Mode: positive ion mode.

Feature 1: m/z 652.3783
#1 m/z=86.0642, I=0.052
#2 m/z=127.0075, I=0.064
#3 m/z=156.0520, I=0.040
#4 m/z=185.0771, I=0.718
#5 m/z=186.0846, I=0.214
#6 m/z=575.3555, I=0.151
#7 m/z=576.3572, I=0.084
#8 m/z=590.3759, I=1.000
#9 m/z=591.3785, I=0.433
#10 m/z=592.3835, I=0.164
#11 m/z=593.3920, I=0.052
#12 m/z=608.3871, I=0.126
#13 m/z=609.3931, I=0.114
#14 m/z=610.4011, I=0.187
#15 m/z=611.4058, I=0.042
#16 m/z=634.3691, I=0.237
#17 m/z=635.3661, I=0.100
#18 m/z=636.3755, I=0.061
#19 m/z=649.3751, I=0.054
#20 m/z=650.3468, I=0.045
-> Level 4: C35H47F2N7O3 | [M+H]+. Retention 221 s.

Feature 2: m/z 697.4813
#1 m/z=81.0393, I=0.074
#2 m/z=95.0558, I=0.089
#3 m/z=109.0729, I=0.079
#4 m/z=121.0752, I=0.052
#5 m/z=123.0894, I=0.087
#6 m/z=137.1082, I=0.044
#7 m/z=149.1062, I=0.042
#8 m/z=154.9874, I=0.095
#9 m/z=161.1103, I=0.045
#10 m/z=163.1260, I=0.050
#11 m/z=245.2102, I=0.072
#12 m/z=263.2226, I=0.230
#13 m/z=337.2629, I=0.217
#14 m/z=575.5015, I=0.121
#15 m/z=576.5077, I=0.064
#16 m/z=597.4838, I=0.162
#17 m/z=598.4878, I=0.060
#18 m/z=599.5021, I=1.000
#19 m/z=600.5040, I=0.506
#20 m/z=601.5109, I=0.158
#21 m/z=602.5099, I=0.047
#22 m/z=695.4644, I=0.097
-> Ion C39H70O8P+, likely [M+H]+ of C39H69O8P; structure open. Class: Glycerophospholipids. (p = 0.93). Retention 383 s.

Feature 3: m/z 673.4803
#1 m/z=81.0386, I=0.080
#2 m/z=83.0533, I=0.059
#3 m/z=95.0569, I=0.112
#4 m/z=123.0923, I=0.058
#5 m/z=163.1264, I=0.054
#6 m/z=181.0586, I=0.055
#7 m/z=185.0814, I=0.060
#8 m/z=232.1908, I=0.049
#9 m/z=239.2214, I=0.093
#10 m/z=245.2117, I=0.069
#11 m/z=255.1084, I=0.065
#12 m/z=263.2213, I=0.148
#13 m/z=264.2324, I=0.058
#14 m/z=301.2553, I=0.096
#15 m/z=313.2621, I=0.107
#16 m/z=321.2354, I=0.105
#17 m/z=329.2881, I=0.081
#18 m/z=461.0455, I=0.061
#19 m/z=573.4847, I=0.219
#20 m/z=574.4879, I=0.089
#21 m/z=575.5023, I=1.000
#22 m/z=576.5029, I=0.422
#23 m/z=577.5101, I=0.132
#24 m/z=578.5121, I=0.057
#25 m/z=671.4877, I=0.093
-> Ion C37H70O8P+, likely [M+H]+ of C37H69O8P; structure open. Class: Glycerophospholipids. (p = 0.91). Retention 401 s.

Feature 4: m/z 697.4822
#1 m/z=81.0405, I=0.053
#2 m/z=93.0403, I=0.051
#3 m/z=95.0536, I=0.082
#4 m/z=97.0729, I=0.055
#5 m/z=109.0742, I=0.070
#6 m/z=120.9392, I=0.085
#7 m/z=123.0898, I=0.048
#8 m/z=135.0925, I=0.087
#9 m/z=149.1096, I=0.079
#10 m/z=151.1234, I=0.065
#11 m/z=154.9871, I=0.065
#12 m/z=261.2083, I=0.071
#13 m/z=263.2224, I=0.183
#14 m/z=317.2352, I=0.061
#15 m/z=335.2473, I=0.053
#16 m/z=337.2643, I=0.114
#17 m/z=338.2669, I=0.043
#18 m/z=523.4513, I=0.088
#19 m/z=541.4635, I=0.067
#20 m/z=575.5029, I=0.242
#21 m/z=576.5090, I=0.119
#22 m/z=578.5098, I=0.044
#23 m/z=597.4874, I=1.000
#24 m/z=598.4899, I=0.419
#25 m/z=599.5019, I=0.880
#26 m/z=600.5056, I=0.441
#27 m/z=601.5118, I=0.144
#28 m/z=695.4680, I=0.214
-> Ion C39H70O8P+, likely [M+H]+ of C39H69O8P; structure open. Class: Glycerophospholipids. (p = 0.90). Retention 418 s.

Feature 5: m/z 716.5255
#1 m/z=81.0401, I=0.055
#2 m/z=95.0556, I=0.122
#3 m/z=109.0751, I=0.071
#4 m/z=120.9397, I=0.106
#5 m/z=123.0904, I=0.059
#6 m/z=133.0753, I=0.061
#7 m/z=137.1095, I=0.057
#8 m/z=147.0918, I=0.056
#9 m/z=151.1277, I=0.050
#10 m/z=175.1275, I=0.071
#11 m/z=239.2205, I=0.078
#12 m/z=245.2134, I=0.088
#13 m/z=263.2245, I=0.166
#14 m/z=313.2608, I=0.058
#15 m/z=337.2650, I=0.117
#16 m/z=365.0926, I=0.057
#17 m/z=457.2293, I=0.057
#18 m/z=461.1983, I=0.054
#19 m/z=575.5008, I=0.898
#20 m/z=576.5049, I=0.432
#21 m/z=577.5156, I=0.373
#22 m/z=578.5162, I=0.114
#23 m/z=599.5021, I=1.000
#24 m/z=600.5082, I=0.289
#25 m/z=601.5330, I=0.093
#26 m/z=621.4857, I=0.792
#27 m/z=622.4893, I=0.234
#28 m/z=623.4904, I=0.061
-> Assigned ions: 621.4857 C34H70O7P+, 601.5330 C36H74O4P+, 575.5008 C37H67O4+. Lipid: PE 34:2 (C39H74NO8P, [M+H]+). Only the total of carbons and double bonds is known. Retention 423 s.

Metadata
Source: Lepiota spheniscuspora
MS platform: impact HD
Study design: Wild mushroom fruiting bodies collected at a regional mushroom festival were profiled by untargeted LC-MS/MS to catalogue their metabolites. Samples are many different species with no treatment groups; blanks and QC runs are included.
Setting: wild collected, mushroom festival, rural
Material: mushroom fruiting body tissue
Extract: methanol
Title: Mount Pisgah Mushrooms 2019 Samples
MassIVE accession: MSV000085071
